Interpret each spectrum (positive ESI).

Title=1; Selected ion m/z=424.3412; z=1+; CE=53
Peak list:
- (51.9386,38)
- (55.0547,94) (C4H7+)
- (57.0339,89) (C3H5O+)
- (60.0813,75) (C3H10N+)
- (67.0546,59) (C5H7+)
- (84.0808,73) (C5H10N+)
- (85.0287,1000) (C4H5O2+)
- (85.9597,49)
- (206.9046,51)
END
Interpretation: Composition C25H46NO4+; not identified further. Class: Fatty Acyls. Estimated probability 1.00. Eluted at 6.0 min.

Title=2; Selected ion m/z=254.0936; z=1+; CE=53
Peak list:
- (57.0338,29)
- (65.0388,36)
- (70.0655,80) (C4H8N+)
- (86.9998,31)
- (89.0388,128) (C7H5+)
- (90.0467,29)
- (91.0545,51) (C7H7+)
- (91.9505,25)
- (98.9997,42) (C5H4Cl+)
- (103.0543,30)
- (115.0545,739) (C9H7+)
- (116.0624,763) (C9H8+•)
- (117.0700,72) (C9H9+)
- (125.0156,1000) (C7H6Cl+)
- (128.0625,130) (C10H8+•)
- (129.0104,59) (C6H6ClO+)
- (133.0650,31)
- (138.9948,106) (C7H4ClO+)
- (139.0058,46)
- (141.0110,26)
- (141.0703,426) (C11H9+)
- (142.0781,326) (C11H10+•)
- (145.0650,49) (C10H9O+)
- (149.0158,77) (C9H6Cl+)
- (151.0313,360) (C9H8Cl+)
- (152.0260,92) (C8H7ClN+)
- (155.0610,28)
- (162.0234,70)
- (163.0312,68) (C10H8Cl+)
- (170.0726,34)
- (177.0471,127) (C11H10Cl+)
- (179.0266,38)
- (195.0578,91) (C11H12ClO+)
- (205.0414,69) (C12H10ClO+)
- (236.0842,56) (C13H15ClNO+)
- (254.0947,571) (precursor)
END
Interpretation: Composition C13H17ClNO2+; not identified further. Estimated probability 0.97. Eluted at 6.6 min.

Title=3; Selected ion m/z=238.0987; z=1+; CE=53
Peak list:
- (67.0545,31) (C5H7+)
- (89.0388,107) (C7H5+)
- (90.0466,21)
- (95.0494,20)
- (98.9999,38) (C5H4Cl+)
- (115.0545,115) (C9H7+)
- (116.0623,94)
- (125.0156,1000) (C7H6Cl+ chlorobenzyl)
- (127.0127,21)
- (128.0622,107) (C10H8+•)
- (129.0702,71) (C10H9+)
- (141.0702,22) (C11H9+)
- (149.0155,21) (C9H6Cl+)
- (152.0266,35) (C8H7ClN+)
- (153.0282,28)
- (153.0702,43)
- (163.0311,61) (C10H8Cl+)
- (165.0107,25) (C9H6ClO+)
- (179.0625,76)
- (197.0552,23)
- (207.0576,52)
- (220.0892,63)
- (238.0998,203) (precursor)
END
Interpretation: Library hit: Ketamine; C13H16ClNO; [M+H]+; C1CCC(=O)C(NC)(c2ccccc2Cl)C1. Belongs to Benzenoids > Benzene and substituted derivatives. Eluted at 6.7 min.

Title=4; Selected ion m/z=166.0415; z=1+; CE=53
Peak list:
- (63.0234,49) (C5H3+)
- (65.9570,44)
- (89.0388,306) (C7H5+)
- (90.0468,131) (C7H6+•)
- (91.9494,52)
- (99.0000,158) (C5H4Cl+)
- (103.0546,154) (C8H7+)
- (120.0811,253)
- (125.0157,1000) (C7H6Cl+)
END
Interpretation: Composition C9H9ClN+; not identified further. Class: Benzene and substituted derivatives. Estimated probability 0.99. Eluted at 6.0 min.

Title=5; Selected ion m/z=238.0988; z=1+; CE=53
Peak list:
- (67.0546,31) (C5H7+)
- (89.0388,96) (C7H5+)
- (90.0466,25)
- (99.0000,46) (C5H4Cl+)
- (115.0546,85) (C9H7+)
- (116.0624,85)
- (125.0157,1000) (C7H6Cl+ chlorobenzyl)
- (128.0624,124) (C10H8+•)
- (129.0702,76) (C10H9+)
- (152.0269,26) (C8H7ClN+)
- (153.0701,38)
- (154.0783,20)
- (163.0314,42) (C10H8Cl+)
- (165.0103,22) (C9H6ClO+)
- (179.0625,54)
- (207.0578,47)
- (220.0896,58)
- (238.0999,154) (precursor)
END
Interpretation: [M+H]+ of Ketamine (C13H16ClNO); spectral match. CNC1(c2ccccc2Cl)CCCCC1=O. Compound class: Benzene and substituted derivatives. Eluted at 6.3 min.

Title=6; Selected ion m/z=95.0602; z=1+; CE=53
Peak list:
- (54.0344,1000) (C3H4N+)
- (55.0422,36)
- (95.0604,29) (precursor)
END
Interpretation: Composition C5H7N2+; not identified further. Estimated probability 1.00. Eluted at 6.2 min.

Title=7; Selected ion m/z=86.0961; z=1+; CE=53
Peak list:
- (56.0499,357) (C3H6N+)
- (58.0656,332) (C3H8N+)
- (69.0703,42) (C5H9+)
- (71.0733,747)
- (86.0967,1000) (precursor)
END
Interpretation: Composition C5H12N+; not identified further. Class: Organonitrogen compounds. Estimated probability 1.00. Eluted at 6.1 min.

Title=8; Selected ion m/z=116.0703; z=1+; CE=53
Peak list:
- (58.0656,486) (C3H8N+)
- (59.0734,180)
- (70.0655,1000) (C4H8N+)
- (71.0131,342) (C3H3O2+)
- (88.0396,271) (C3H6NO2+)
- (94.8741,46)
- (116.0712,118) (precursor)
END
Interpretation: Likely formula C5H9NO2 ([M+H]+, ion C5H10NO2+). Estimated probability 0.94. Eluted at 6.3 min.

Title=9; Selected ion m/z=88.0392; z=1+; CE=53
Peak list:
- (50.0094,32)
- (70.0292,55) (C3H4NO+)
- (70.0654,94)
- (71.0131,1000) (C3H3O2+)
- (77.0289,30)
- (88.0397,141) (precursor)
END
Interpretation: Composition C3H6NO2+; not identified further. Estimated probability 1.00. Eluted at 6.0 min.

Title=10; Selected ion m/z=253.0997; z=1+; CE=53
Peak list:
- (53.0391,75) (C4H5+)
- (55.0183,91) (C3H3O+)
- (59.9906,54) (CH2NS+)
- (73.0286,88) (C3H5O2+)
- (79.0545,259) (C6H7+)
- (91.0545,256) (C7H7+)
- (93.0702,65) (C7H9+)
- (95.0494,293) (C6H7O+)
- (103.0545,632) (C8H7+)
- (105.0452,88) (C6H5N2+)
- (105.0702,458) (C8H9+)
- (106.0649,120) (C7H8N+)
- (107.0731,293) (C7H9N+•)
- (117.0574,99) (C8H7N+•)
- (118.0659,127) (C8H8N+)
- (120.0811,551) (C8H10N+)
- (122.0970,108) (C8H12N+)
- (130.0653,198) (C9H8N+)
- (130.0737,61)
- (131.0739,90) (C9H9N+•)
- (132.0686,430) (C8H8N2+•)
- (140.0585,78)
- (147.0921,852) (C9H11N2+)
- (148.0763,110) (C9H10NO+)
- (164.0533,142) (C9H10NS+)
- (169.0605,62)
- (181.0803,175) (C9H13N2S+)
- (186.0638,96)
- (194.0453,71)
- (203.9586,54)
- (222.0409,107)
- (235.0903,81) (C12H15N2OS+)
- (253.1013,1000) (precursor)
END
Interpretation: Likely formula C12H16N2O2S ([M+H]+, ion C12H17N2O2S+). Class: Benzene and substituted derivatives. Estimated probability 0.92. Eluted at 6.2 min.

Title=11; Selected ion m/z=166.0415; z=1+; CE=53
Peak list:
- (63.0233,35)
- (72.9843,23)
- (89.0389,318) (C7H5+)
- (90.0469,118) (C7H6+•)
- (91.9520,24)
- (98.9999,159) (C5H4Cl+)
- (103.0546,104) (C8H7+)
- (120.0814,170)
- (125.0157,1000) (C7H6Cl+)
END
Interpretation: Composition C9H9ClN+; not identified further. Class: Benzene and substituted derivatives. Estimated probability 0.99. Eluted at 6.4 min.

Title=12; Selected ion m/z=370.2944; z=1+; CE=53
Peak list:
- (55.0548,91) (C4H7+)
- (57.0340,103) (C3H5O+)
- (58.0654,40)
- (60.0812,135) (C3H10N+)
- (68.0678,41)
- (71.9714,37)
- (84.0813,91) (C5H10N+)
- (85.0287,1000) (C4H5O2+)
- (86.0321,261)
- (91.9514,48)
- (173.1828,52)
- (214.8769,41)
- (235.9050,42)
END
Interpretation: Composition C21H40NO4+; not identified further. Class: Fatty Acyls. Estimated probability 0.99. Eluted at 6.0 min.

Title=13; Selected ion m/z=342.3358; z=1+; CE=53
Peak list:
- (57.0704,435) (C4H9+)
- (85.0287,220) (C4H5O2+)
- (211.9328,237)
- (283.2638,646) (C18H35O2+)
- (342.3386,1000) (precursor)
END
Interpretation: Composition C21H44NO2+; not identified further. Estimated probability 0.96. Eluted at 6.4 min.
Possible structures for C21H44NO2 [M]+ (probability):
  hexadecanoylcholine, CCCCCCCCCCCCCCCC(=O)OCC[N+](C)(C)C 0.24
  none of these 0.76

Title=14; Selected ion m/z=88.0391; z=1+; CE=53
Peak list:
- (58.0656,63)
- (70.0289,33)
- (70.0654,75)
- (71.0131,1000) (C3H3O2+)
- (88.0398,192) (precursor)
END
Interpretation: Composition C3H6NO2+; not identified further. Estimated probability 1.00. Eluted at 6.3 min.

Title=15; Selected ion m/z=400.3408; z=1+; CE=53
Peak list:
- (57.0340,111) (C3H5O+)
- (57.0702,42) (C4H9+)
- (58.0655,36)
- (60.0812,109) (C3H10N+)
- (68.9024,40)
- (73.0105,29)
- (85.0287,1000) (C4H5O2+)
- (100.1066,29)
- (125.0163,39)
- (161.1757,34)
- (246.3113,30)
- (400.3437,378) (precursor)
END
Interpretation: Composition C23H46NO4+; not identified further. Class: Fatty Acyls. Estimated probability 1.00. Eluted at 6.1 min.

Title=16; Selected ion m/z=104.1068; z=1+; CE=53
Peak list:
- (58.0656,192) (C3H8N+)
- (60.0812,363) (C3H10N+)
- (75.9414,15)
- (104.1073,1000) (precursor)
END
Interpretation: Composition C5H14NO+; not identified further. Class: Organonitrogen compounds. Estimated probability 1.00. Eluted at 6.2 min.

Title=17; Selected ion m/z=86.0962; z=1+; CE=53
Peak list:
- (50.0452,81)
- (56.0499,262) (C3H6N+)
- (57.0577,138)
- (58.0655,306) (C3H8N+)
- (71.0733,802)
- (86.0966,1000) (precursor)
END
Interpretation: Composition C5H12N+; not identified further. Class: Organonitrogen compounds. Estimated probability 1.00. Eluted at 6.5 min.

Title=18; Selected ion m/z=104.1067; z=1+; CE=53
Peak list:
- (58.0656,176) (C3H8N+)
- (59.0733,18)
- (60.0812,348) (C3H10N+)
- (77.8933,11)
- (82.9586,12)
- (91.9510,16)
- (104.1073,1000) (precursor)
END
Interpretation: Composition C5H14NO+; not identified further. Class: Organonitrogen compounds. May be an in-source fragment. Estimated probability 1.00. Eluted at 6.6 min.

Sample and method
Species: Rattus norvegicus
Mass spectrometer: Thermo Q Exactive Orbitrap
Health: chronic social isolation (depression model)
Treatment: fluoxetine
Material: serum
Time: 3 weeks treatment
Dose: 15 mg/kg/day
Sample: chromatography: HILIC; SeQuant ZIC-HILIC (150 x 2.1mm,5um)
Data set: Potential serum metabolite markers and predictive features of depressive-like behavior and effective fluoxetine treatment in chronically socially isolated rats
